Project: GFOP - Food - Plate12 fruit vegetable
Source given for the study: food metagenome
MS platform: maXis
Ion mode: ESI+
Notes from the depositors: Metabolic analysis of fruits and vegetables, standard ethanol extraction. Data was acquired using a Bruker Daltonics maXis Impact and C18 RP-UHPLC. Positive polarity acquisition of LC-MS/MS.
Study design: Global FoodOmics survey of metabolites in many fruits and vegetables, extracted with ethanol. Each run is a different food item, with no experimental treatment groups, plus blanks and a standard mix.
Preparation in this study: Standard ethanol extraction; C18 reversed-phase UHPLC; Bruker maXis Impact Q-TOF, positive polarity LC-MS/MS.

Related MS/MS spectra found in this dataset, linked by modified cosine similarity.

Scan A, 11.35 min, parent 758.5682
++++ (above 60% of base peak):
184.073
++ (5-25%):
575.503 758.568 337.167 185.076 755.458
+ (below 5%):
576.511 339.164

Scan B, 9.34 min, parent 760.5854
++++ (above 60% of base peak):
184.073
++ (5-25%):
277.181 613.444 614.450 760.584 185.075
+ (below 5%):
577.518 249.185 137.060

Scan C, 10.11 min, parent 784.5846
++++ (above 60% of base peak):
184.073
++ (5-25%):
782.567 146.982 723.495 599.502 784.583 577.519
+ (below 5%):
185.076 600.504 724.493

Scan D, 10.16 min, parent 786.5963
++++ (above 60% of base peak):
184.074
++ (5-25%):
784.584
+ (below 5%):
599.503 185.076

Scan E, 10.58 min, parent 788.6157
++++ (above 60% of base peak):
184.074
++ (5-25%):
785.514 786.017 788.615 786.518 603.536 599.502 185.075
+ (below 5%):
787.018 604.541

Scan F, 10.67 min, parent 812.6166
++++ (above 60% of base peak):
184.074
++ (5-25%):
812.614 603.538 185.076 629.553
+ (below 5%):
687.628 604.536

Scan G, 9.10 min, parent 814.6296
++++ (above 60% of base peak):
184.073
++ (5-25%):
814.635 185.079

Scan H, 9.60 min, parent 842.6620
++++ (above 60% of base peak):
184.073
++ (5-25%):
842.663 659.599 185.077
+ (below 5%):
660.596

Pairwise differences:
B to G: +54.044, +C4H6
F to G: +2.013, +H2
C to G: +30.045, +C2H6
F to H: +30.045, +C2H6
E to F: +24.001, +C2
C to D: +2.012, +H2
A to H: +84.094, +C6H12

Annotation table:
B: PC 34:1, C42H82NO8P, [M+H]+; phosphatidylcholine by its class-specific fragments. Only the total of carbons and double bonds is known.
G: Level 3: PC 38:2 | C46H88NO8P | [M+H]+. Sum composition; the individual chains are not resolved.
F: Fragment formulas: 603.538 C39H71O4+, 184.074 C5H15NO4P+. Lipid: PC 38:3 (C46H86NO8P, [M+H]+).
C: Ion C44H83NO8P+, likely [M+H]+ of C44H82NO8P; structure open. Class: Glycerophospholipids.
H: Fragments are those of a phosphatidylcholine. Mass fits PC 40:2, C48H92NO8P, as [M+H]+.
E: Assigned ions: 603.536 C39H71O4+, 184.074 C5H15NO4P+. Fragments are those of a phosphatidylcholine. Mass fits PC 36:1, C44H86NO8P, as [M+H]+. Only the total of carbons and double bonds is known.
D: Ion formula C44H85NO8P+; adduct and structure open. Class: Glycerophospholipids.
A: Fragments are those of a phosphatidylcholine. Mass fits PC 34:2, C42H80NO8P, as [M+H]+.
